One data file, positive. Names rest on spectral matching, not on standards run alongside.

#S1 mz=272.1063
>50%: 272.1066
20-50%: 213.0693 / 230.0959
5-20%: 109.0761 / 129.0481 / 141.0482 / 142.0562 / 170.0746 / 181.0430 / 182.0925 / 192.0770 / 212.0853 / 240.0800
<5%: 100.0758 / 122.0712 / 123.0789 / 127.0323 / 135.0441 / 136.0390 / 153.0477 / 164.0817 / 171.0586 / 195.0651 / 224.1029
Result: Ion C11H18N3O3S+, likely [M+H]+ of C11H17N3O3S; structure open. Class: Carboxylic acids and derivatives. Confidence 0.99. Observed at 1.7 min.
Peak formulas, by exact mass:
109.0761 C6H9N2+
122.0712 C6H8N3+
127.0323 C5H7N2S+
129.0481 C5H9N2S+
135.0441 C8H7O2+
141.0482 C6H9N2S+
164.0817 C8H10N3O+
170.0746 C7H12N3S+
181.0430 C8H9N2OS+ (C3H9NO2 lost)
182.0925 C8H12N3O2+ (C3H6OS lost)
192.0770 C9H10N3O2+ (C2H8OS lost)
212.0853 C9H14N3OS+ (C2H4O2 lost)
213.0693 C9H13N2O2S+ (C2H5NO lost)
224.1029 C10H14N3O3+ (CH4S lost)
230.0959 C9H16N3O2S+ (C2H2O lost)
240.0800 C10H14N3O2S+ (CH4O lost)
272.1066 C11H18N3O3S+ (precursor)
Possible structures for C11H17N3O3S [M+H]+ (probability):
COC(=O)C(Cc1c(SC)ncn1C)NC(C)=O (in silico): 11%
something else: 89%

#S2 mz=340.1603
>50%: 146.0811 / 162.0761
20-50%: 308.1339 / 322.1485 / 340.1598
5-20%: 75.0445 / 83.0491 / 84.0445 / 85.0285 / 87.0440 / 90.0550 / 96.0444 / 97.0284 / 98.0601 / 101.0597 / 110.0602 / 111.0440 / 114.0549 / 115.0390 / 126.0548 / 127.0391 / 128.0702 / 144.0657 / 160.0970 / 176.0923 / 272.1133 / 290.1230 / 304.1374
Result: Composition C13H26NO9+; not identified further. Confidence 0.99. Observed at 0.9 min.
Peak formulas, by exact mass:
75.0445 C3H7O2+
83.0491 C5H7O+
84.0445 C4H6NO+
85.0285 C4H5O2+
87.0440 C4H7O2+
90.0550 C3H8NO2+
96.0444 C5H6NO+
97.0284 C5H5O2+
98.0601 C5H8NO+
101.0597 C5H9O2+
110.0602 C6H8NO+
111.0440 C6H7O2+
114.0549 C5H8NO2+
115.0390 C5H7O3+
126.0548 C6H8NO2+
127.0391 C6H7O3+
128.0702 C6H10NO2+
144.0657 C6H10NO3+
146.0811 C6H12NO3+
160.0970 C7H14NO3+
162.0761 C6H12NO4+
176.0923 C7H14NO4+
272.1133 C12H18NO6+ (CH8O3 lost)
290.1230 C12H20NO7+ (CH6O2 lost)
308.1339 C12H22NO8+ (CH4O lost)
340.1598 C13H26NO9+ (precursor)

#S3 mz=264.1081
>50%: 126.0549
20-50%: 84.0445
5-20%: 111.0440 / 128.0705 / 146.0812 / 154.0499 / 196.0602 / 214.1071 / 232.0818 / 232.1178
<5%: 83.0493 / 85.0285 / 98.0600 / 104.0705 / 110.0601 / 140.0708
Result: Ion C10H18NO7+, likely [M+H]+ of C10H17NO7; structure open. Confidence 0.90. Observed at 1.4 min.
Peak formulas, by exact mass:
83.0493 C5H7O+
84.0445 C4H6NO+
98.0600 C5H8NO+
104.0705 C4H10NO2+
110.0601 C6H8NO+
111.0440 C6H7O2+
126.0549 C6H8NO2+
128.0705 C6H10NO2+
146.0812 C6H12NO3+
154.0499 C7H8NO3+
196.0602 C9H10NO4+ (CH8O3 lost)
232.0818 C9H14NO6+ (CH4O lost)

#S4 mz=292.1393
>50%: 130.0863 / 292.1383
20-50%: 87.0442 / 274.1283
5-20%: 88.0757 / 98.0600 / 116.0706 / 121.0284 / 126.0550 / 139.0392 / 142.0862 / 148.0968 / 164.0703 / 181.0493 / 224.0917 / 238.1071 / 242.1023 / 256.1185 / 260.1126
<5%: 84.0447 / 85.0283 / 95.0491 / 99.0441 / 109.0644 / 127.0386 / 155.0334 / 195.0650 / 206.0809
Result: Composition C12H22NO7+; not identified further. Confidence 0.99. Observed at 0.9 min.
Peak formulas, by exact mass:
84.0447 C4H6NO+
85.0283 C4H5O2+
87.0442 C4H7O2+
88.0757 C4H10NO+
95.0491 C6H7O+
98.0600 C5H8NO+
99.0441 C5H7O2+
109.0644 C7H9O+
116.0706 C5H10NO2+
121.0284 C7H5O2+
126.0550 C6H8NO2+
127.0386 C6H7O3+
130.0863 C6H12NO2+
139.0392 C7H7O3+
142.0862 C7H12NO2+
148.0968 C6H14NO3+
155.0334 C7H7O4+
164.0703 C9H10NO2+
181.0493 C9H9O4+
195.0650 C10H11O4+ (C2H11NO3 lost)
206.0809 C11H12NO3+ (CH10O4 lost)
224.0917 C11H14NO4+ (CH8O3 lost)
238.1071 C12H16NO4+ (3 H2O lost)
242.1023 C11H16NO5+ (CH6O2 lost)
256.1185 C12H18NO5+ (2 H2O lost)
260.1126 C11H18NO6+ (CH4O lost)
274.1283 C12H20NO6+ (H2O lost)
292.1383 C12H22NO7+ (precursor)

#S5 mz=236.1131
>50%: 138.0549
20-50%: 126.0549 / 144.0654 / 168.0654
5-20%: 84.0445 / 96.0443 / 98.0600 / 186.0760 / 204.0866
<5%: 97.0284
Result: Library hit: Methyl 2-acetamido-2-deoxy-beta-D-glucopyranoside; C9H17NO6; [M+H]+; COC1OC(CO)C(O)C(O)C1NC(C)=O. Regioisomers cannot be ruled out by MS2. (Organic oxygen compounds / Organooxygen compounds). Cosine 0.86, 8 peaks. Observed at 0.9 min.
Peak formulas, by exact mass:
84.0445 C4H6NO+
96.0443 C5H6NO+
126.0549 C6H8NO2+
138.0549 C7H8NO2+ (C2H10O4 lost)
144.0654 C6H10NO3+ (C3H8O3 lost)
168.0654 C8H10NO3+ (CH8O3 lost)
186.0760 C8H12NO4+ (CH6O2 lost)
204.0866 C8H14NO5+ HexNAc oxonium

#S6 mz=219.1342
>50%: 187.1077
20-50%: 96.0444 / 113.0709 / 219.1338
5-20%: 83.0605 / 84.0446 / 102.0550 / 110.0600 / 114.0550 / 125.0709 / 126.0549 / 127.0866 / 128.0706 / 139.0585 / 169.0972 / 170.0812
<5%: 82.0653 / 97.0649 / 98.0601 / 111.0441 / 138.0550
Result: Composition C9H19N2O4+; not identified further. Confidence 1.00. Observed at 0.9 min.
Peak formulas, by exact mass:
83.0605 C4H7N2+
84.0446 C4H6NO+
96.0444 C5H6NO+
97.0649 C6H9O+
102.0550 C4H8NO2+
110.0600 C6H8NO+
111.0441 C6H7O2+
113.0709 C5H9N2O+
114.0550 C5H8NO2+
125.0709 C6H9N2O+ (C3H10O3 lost)
126.0549 C6H8NO2+ (C3H11NO2 lost)
127.0866 C6H11N2O+ (C3H8O3 lost)
128.0706 C6H10NO2+ (C3H9NO2 lost)
169.0972 C8H13N2O2+ (CH6O2 lost)
170.0812 C8H12NO3+ (CH7NO lost)
187.1077 C8H15N2O3+ (CH4O lost)
219.1338 C9H19N2O4+ (precursor)

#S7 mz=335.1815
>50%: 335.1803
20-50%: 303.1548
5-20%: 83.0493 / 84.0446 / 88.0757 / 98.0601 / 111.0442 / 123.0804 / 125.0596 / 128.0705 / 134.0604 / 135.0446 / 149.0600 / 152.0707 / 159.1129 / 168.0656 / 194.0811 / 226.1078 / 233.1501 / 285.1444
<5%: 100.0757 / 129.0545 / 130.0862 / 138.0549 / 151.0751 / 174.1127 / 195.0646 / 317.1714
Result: Tentative composition C14H27N2O7+. Another ion of the same compound would help confirm this. Confidence 0.65. Observed at 1.2 min.
Peak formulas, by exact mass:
83.0493 C5H7O+
84.0446 C4H6NO+
88.0757 C4H10NO+
98.0601 C5H8NO+
100.0757 C5H10NO+
111.0442 C6H7O2+
123.0804 C8H11O+
125.0596 C7H9O2+
128.0705 C6H10NO2+
129.0545 C6H9O3+
130.0862 C6H12NO2+
134.0604 C8H8NO+
135.0446 C8H7O2+
138.0549 C7H8NO2+
149.0600 C9H9O2+
151.0751 C9H11O2+
152.0707 C8H10NO2+
159.1129 C7H15N2O2+
168.0656 C8H10NO3+
174.1127 C8H16NO3+
226.1078 C11H16NO4+
233.1501 C10H21N2O4+
285.1444 C13H21N2O5+ (CH6O2 lost)
303.1548 C13H23N2O6+ (CH4O lost)
317.1714 C14H25N2O6+ (H2O lost)
335.1803 C14H27N2O7+ (precursor)

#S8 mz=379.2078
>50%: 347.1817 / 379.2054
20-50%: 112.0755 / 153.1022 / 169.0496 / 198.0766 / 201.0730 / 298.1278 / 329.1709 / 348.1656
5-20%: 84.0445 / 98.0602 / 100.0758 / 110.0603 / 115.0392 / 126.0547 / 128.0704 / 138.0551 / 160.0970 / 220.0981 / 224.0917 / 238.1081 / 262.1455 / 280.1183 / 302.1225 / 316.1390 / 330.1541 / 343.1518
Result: Composition C16H31N2O8+; not identified further. Another ion of the same compound would help confirm this. Confidence 0.93. Observed at 1.2 min.
Peak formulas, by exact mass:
84.0445 C4H6NO+
98.0602 C5H8NO+
100.0758 C5H10NO+
110.0603 C6H8NO+
112.0755 C6H10NO+
115.0392 C5H7O3+
126.0547 C6H8NO2+
128.0704 C6H10NO2+
138.0551 C7H8NO2+
153.1022 C8H13N2O+
160.0970 C7H14NO3+
169.0496 C8H9O4+
198.0766 C9H12NO4+
280.1183 C14H18NO5+ (C2H13NO3 lost)
298.1278 C14H20NO6+ (C2H11NO2 lost)
302.1225 C13H20NO7+ (C3H11NO lost)
316.1390 C14H22NO7+ (C2H9NO lost)
329.1709 C15H25N2O6+ (CH6O2 lost)
330.1541 C15H24NO7+ (CH7NO lost)
347.1817 C15H27N2O7+ (CH4O lost)
348.1656 C15H26NO8+ (CH5N lost)
379.2054 C16H31N2O8+ (precursor)

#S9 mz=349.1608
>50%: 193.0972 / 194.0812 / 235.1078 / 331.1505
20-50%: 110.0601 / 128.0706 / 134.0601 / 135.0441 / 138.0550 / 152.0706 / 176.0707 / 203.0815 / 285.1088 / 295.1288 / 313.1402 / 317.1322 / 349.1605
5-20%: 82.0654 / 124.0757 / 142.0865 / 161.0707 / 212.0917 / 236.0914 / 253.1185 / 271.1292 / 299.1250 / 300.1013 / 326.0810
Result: Ion C14H25N2O8+, likely [M+H]+ of C14H24N2O8; structure open. Confidence 0.89. Observed at 1.0 min.
Peak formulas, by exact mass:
82.0654 C5H8N+
110.0601 C6H8NO+
124.0757 C7H10NO+
128.0706 C6H10NO2+
134.0601 C8H8NO+
135.0441 C8H7O2+
138.0550 C7H8NO2+
142.0865 C7H12NO2+
152.0706 C8H10NO2+
161.0707 C9H9N2O+
176.0707 C10H10NO2+
203.0815 C11H11N2O2+
212.0917 C10H14NO4+
235.1078 C12H15N2O3+
236.0914 C12H14NO4+
253.1185 C12H17N2O4+ (C2H8O4 lost)
271.1292 C12H19N2O5+ (C2H6O3 lost)
285.1088 C12H17N2O6+ (C2H8O2 lost)
295.1288 C14H19N2O5+ (3 H2O lost)
313.1402 C14H21N2O6+ (2 H2O lost)
331.1505 C14H23N2O7+ (H2O lost)
349.1605 C14H25N2O8+ (precursor)

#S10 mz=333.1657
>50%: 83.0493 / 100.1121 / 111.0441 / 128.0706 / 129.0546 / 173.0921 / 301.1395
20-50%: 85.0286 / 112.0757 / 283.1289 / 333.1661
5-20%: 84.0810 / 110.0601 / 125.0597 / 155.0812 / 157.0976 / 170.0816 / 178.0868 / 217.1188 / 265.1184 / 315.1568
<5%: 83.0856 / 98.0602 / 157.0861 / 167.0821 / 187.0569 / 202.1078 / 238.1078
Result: Ion C14H25N2O7+, likely [M+H]+ of C14H24N2O7; structure open. Confidence 0.75. Observed at 1.3 min.
Peak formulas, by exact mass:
83.0493 C5H7O+
83.0856 C6H11+
84.0810 C5H10N+
85.0286 C4H5O2+
98.0602 C5H8NO+
100.1121 C6H14N+
110.0601 C6H8NO+
111.0441 C6H7O2+
112.0757 C6H10NO+
125.0597 C7H9O2+
128.0706 C6H10NO2+
129.0546 C6H9O3+
155.0812 C7H11N2O2+
157.0976 C7H13N2O2+
170.0816 C8H12NO3+
173.0921 C7H13N2O3+
178.0868 C10H12NO2+
187.0569 C3H11N2O7+
202.1078 C9H16NO4+
217.1188 C9H17N2O4+
238.1078 C12H16NO4+ (C2H9NO3 lost)
265.1184 C13H17N2O4+ (CH8O3 lost)
283.1289 C13H19N2O5+ (CH6O2 lost)
301.1395 C13H21N2O6+ (CH4O lost)
333.1661 C14H25N2O7+ (precursor)

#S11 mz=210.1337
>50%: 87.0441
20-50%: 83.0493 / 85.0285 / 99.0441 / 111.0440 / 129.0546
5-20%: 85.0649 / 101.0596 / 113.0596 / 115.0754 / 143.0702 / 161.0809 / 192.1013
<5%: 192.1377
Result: Ion C8H20NO5+, likely [M+NH4]+ of C8H16O5; structure open. Class: Organooxygen compounds. Confidence 0.97. Observed at 1.3 min.
Peak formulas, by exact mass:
83.0493 C5H7O+
85.0285 C4H5O2+
85.0649 C5H9O+
87.0441 C4H7O2+
99.0441 C5H7O2+
101.0596 C5H9O2+
111.0440 C6H7O2+ (C2H13NO3 lost)
113.0596 C6H9O2+ (C2H11NO3 lost)
115.0754 C6H11O2+ (C2H9NO3 lost)
129.0546 C6H9O3+ (C2H11NO2 lost)
143.0702 C7H11O3+ (CH9NO2 lost)
161.0809 C7H13O4+ (CH7NO lost)

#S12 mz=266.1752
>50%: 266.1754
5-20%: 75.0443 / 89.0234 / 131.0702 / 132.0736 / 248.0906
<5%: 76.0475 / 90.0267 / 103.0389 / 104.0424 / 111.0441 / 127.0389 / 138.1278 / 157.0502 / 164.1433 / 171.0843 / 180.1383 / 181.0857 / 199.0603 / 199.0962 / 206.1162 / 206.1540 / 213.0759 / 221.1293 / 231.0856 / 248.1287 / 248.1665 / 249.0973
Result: Composition C15H24NO3+; not identified further. Confidence 0.92. Observed at 1.8 min.
Peak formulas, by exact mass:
75.0443 C3H7O2+
89.0234 C3H5O3+
103.0389 C4H7O3+
111.0441 C6H7O2+
127.0389 C6H7O3+
131.0702 C6H11O3+
138.1278 C9H16N+
164.1433 C11H18N+
180.1383 C11H18NO+ (C4H6O2 lost)
181.0857 C10H13O3+ (C5H11N lost)
206.1540 C13H20NO+ (C2H4O2 lost)
266.1754 C15H24NO3+ (precursor)

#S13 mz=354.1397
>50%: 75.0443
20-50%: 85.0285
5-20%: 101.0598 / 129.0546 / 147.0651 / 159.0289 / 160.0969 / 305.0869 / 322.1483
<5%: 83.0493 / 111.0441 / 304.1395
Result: Composition C13H24NO10+; not identified further. Confidence 0.91. Observed at 1.5 min.
Peak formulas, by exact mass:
75.0443 C3H7O2+
83.0493 C5H7O+
85.0285 C4H5O2+
101.0598 C5H9O2+
111.0441 C6H7O2+
129.0546 C6H9O3+
147.0651 C6H11O4+
159.0289 C6H7O5+
160.0969 C7H14NO3+
305.0869 C12H17O9+ (CH7NO lost)

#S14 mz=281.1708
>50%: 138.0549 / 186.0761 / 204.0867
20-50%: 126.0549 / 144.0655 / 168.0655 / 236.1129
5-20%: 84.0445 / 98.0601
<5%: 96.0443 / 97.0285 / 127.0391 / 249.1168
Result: Ion C11H25N2O6+, likely [M+NH4]+ of C11H21NO6; structure open. Class: Organooxygen compounds. Confidence 0.93. Observed at 0.9 min.
Peak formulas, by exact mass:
84.0445 C4H6NO+
96.0443 C5H6NO+
97.0285 C5H5O2+
98.0601 C5H8NO+
126.0549 C6H8NO2+
138.0549 C7H8NO2+
144.0655 C6H10NO3+
168.0655 C8H10NO3+
186.0761 C8H12NO4+ (C3H13NO2 lost)
204.0867 C8H14NO5+ (C3H11NO lost)
236.1129 C9H18NO6+ (C2H7N lost)
Possible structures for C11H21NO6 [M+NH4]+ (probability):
CC(=O)NC1C(OC(C)C)OC(CO)C(O)C1O: 41%
CCCOC1OC(CO)C(O)C(O)C1NC(C)=O: 26%
something else: 33%

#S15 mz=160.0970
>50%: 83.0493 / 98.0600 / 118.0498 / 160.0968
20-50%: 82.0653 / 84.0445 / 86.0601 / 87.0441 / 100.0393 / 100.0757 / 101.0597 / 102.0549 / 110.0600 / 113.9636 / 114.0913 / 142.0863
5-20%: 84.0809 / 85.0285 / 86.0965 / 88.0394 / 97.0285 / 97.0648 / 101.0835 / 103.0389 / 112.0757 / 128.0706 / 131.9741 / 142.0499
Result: Composition C7H14NO3+; not identified further. May be an in-source fragment. Confidence 0.99. Observed at 0.9 min.
Peak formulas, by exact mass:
82.0653 C5H8N+ (C2H6O3 lost)
83.0493 C5H7O+ (C2H7NO2 lost)
84.0445 C4H6NO+ (C3H8O2 lost)
84.0809 C5H10N+ (C2H4O3 lost)
85.0285 C4H5O2+ (C3H9NO lost)
86.0601 C4H8NO+ (C3H6O2 lost)
86.0965 C5H12N+ (C2H2O3 lost)
87.0441 C4H7O2+ (C3H7NO lost)
88.0394 C3H6NO2+ (C4H8O lost)
97.0285 C5H5O2+ (C2H9NO lost)
97.0648 C6H9O+ (CH5NO2 lost)
98.0600 C5H8NO+ (C2H6O2 lost)
100.0393 C4H6NO2+ (C3H8O lost)
100.0757 C5H10NO+ (C2H4O2 lost)
101.0597 C5H9O2+ (C2H5NO lost)
102.0549 C4H8NO2+ (C3H6O lost)
103.0389 C4H7O3+ (C3H7N lost)
110.0600 C6H8NO+ (CH6O2 lost)
112.0757 C6H10NO+ (CH4O2 lost)
114.0913 C6H12NO+ (CH2O2 lost)
118.0498 C4H8NO3+ (C3H6 lost)
128.0706 C6H10NO2+ (CH4O lost)
142.0863 C7H12NO2+ (H2O lost)
160.0968 C7H14NO3+ (precursor)

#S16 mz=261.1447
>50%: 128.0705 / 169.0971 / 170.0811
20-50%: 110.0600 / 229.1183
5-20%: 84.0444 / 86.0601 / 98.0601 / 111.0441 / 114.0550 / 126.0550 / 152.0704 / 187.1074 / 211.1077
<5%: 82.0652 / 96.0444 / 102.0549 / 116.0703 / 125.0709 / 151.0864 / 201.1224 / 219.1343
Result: Ion C11H21N2O5+, likely [M+H]+ of C11H20N2O5; structure open. Confidence 0.98. Observed at 1.2 min.
Peak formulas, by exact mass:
84.0444 C4H6NO+
86.0601 C4H8NO+
98.0601 C5H8NO+
110.0600 C6H8NO+
111.0441 C6H7O2+
114.0550 C5H8NO2+
125.0709 C6H9N2O+
126.0550 C6H8NO2+
128.0705 C6H10NO2+
152.0704 C8H10NO2+
169.0971 C8H13N2O2+ (C3H8O3 lost)
170.0811 C8H12NO3+ (C3H9NO2 lost)
187.1074 C8H15N2O3+ (C3H6O2 lost)
211.1077 C10H15N2O3+ (CH6O2 lost)
219.1343 C9H19N2O4+ (C2H2O lost)
229.1183 C10H17N2O4+ (CH4O lost)

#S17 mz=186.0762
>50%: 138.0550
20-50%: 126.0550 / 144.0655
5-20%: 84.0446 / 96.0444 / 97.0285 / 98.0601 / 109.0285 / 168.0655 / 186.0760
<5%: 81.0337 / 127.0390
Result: Composition C8H12NO4+; not identified further. Class: Organooxygen compounds. May be an in-source fragment. Confidence 1.00. Observed at 0.9 min.
Peak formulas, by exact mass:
84.0446 C4H6NO+
96.0444 C5H6NO+ (C3H6O3 lost)
97.0285 C5H5O2+ (C3H7NO2 lost)
98.0601 C5H8NO+ (C3H4O3 lost)
109.0285 C6H5O2+ (C2H7NO2 lost)
126.0550 C6H8NO2+ (C2H4O2 lost)
127.0390 C6H7O3+ (C2H5NO lost)
138.0550 C7H8NO2+ (CH4O2 lost)
144.0655 C6H10NO3+ (C2H2O lost)
168.0655 C8H10NO3+ (H2O lost)
186.0760 C8H12NO4+ (precursor)

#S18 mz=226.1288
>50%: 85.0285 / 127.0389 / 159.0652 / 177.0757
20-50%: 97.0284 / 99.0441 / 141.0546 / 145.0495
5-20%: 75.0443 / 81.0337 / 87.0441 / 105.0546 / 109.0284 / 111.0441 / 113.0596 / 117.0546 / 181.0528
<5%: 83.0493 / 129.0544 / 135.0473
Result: Ion C8H20NO6+, likely [M+NH4]+ of C8H16O6; structure open. Class: Organooxygen compounds. Confidence 1.00. Observed at 1.0 min.
Peak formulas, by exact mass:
75.0443 C3H7O2+
81.0337 C5H5O+
85.0285 C4H5O2+
87.0441 C4H7O2+
97.0284 C5H5O2+
99.0441 C5H7O2+
105.0546 C4H9O3+
109.0284 C6H5O2+
111.0441 C6H7O2+
113.0596 C6H9O2+
117.0546 C5H9O3+
127.0389 C6H7O3+ (C2H13NO3 lost)
129.0544 C6H9O3+ (C2H11NO3 lost)
141.0546 C7H9O3+ (CH11NO3 lost)
145.0495 C6H9O4+ (C2H11NO2 lost)
159.0652 C7H11O4+ (CH9NO2 lost)
177.0757 C7H13O5+ (CH7NO lost)

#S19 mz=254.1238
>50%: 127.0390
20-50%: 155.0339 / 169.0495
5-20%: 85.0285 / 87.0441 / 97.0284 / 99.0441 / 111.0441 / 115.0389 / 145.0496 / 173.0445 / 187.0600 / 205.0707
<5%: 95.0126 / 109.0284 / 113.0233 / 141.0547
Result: Ion C9H20NO7+, likely [M+NH4]+ of C9H16O7; structure open. Confidence 0.99. Observed at 1.6 min.
Peak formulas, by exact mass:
85.0285 C4H5O2+
87.0441 C4H7O2+
95.0126 C5H3O2+
97.0284 C5H5O2+
99.0441 C5H7O2+
111.0441 C6H7O2+
115.0389 C5H7O3+
127.0390 C6H7O3+
141.0547 C7H9O3+
145.0496 C6H9O4+
155.0339 C7H7O4+ (C2H13NO3 lost)
169.0495 C8H9O4+ (CH11NO3 lost)
173.0445 C7H9O5+ (C2H11NO2 lost)
187.0600 C8H11O5+ (CH9NO2 lost)
205.0707 C8H13O6+ (CH7NO lost)

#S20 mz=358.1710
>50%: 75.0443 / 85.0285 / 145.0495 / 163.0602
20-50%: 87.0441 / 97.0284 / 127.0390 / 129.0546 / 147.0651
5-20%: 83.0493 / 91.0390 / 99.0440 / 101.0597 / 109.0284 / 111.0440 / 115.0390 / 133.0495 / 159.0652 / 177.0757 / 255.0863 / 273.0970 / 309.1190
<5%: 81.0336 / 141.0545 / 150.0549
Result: Ion C13H28NO10+, likely [M+NH4]+ of C13H24O10; structure open. Class: Organooxygen compounds. Confidence 1.00. Observed at 1.0 min.
Peak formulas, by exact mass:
75.0443 C3H7O2+
83.0493 C5H7O+
85.0285 C4H5O2+
87.0441 C4H7O2+
91.0390 C3H7O3+
97.0284 C5H5O2+
99.0440 C5H7O2+
101.0597 C5H9O2+
109.0284 C6H5O2+
111.0440 C6H7O2+
115.0390 C5H7O3+
127.0390 C6H7O3+
129.0546 C6H9O3+
133.0495 C5H9O4+
145.0495 C6H9O4+
147.0651 C6H11O4+
159.0652 C7H11O4+
163.0602 C6H11O5+
177.0757 C7H13O5+
255.0863 C12H15O6+
273.0970 C12H17O7+ (CH11NO3 lost)

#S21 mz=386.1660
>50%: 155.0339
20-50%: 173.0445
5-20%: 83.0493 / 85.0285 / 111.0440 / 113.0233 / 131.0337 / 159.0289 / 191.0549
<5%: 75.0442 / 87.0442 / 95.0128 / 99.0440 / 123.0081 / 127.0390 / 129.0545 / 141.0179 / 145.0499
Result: Ion C14H28NO11+, likely [M+NH4]+ of C14H24O11; structure open. Class: Organooxygen compounds. Confidence 0.99. Observed at 1.8 min.
Peak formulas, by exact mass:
83.0493 C5H7O+
85.0285 C4H5O2+
87.0442 C4H7O2+
99.0440 C5H7O2+
111.0440 C6H7O2+
113.0233 C5H5O3+
127.0390 C6H7O3+
129.0545 C6H9O3+
131.0337 C5H7O4+
155.0339 C7H7O4+
159.0289 C6H7O5+
173.0445 C7H9O5+
191.0549 C7H11O6+

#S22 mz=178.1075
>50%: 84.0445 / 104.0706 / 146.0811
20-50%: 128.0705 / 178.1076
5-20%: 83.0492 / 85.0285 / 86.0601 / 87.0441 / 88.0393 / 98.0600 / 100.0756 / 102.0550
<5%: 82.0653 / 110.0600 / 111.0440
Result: Ion C7H16NO4+, likely [M+H]+ of C7H15NO4; structure open. Class: Organooxygen compounds. Confidence 0.94. Observed at 0.9 min.
Peak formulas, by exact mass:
83.0492 C5H7O+ (C2H9NO3 lost)
84.0445 C4H6NO+ (C3H10O3 lost)
85.0285 C4H5O2+ (C3H11NO2 lost)
86.0601 C4H8NO+ (C3H8O3 lost)
87.0441 C4H7O2+ (C3H9NO2 lost)
88.0393 C3H6NO2+ (C4H10O2 lost)
98.0600 C5H8NO+ (C2H8O3 lost)
100.0756 C5H10NO+ (C2H6O3 lost)
102.0550 C4H8NO2+ (C3H8O2 lost)
104.0706 C4H10NO2+ (C3H6O2 lost)
110.0600 C6H8NO+ (CH8O3 lost)
111.0440 C6H7O2+ (CH9NO2 lost)
128.0705 C6H10NO2+ (CH6O2 lost)
146.0811 C6H12NO3+ (CH4O lost)
178.1076 C7H16NO4+ (precursor)

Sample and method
Source given for the study: environmental samples
Mass spectrometer: Q Exactive
Preparation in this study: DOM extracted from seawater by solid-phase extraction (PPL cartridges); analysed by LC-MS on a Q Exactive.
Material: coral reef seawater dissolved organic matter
Setting: coral reef
Method: Q Exactive LC-MS
Extract: solid-phase extraction (PPL)
Study: DOM - Curacao Coral Reef
Tags: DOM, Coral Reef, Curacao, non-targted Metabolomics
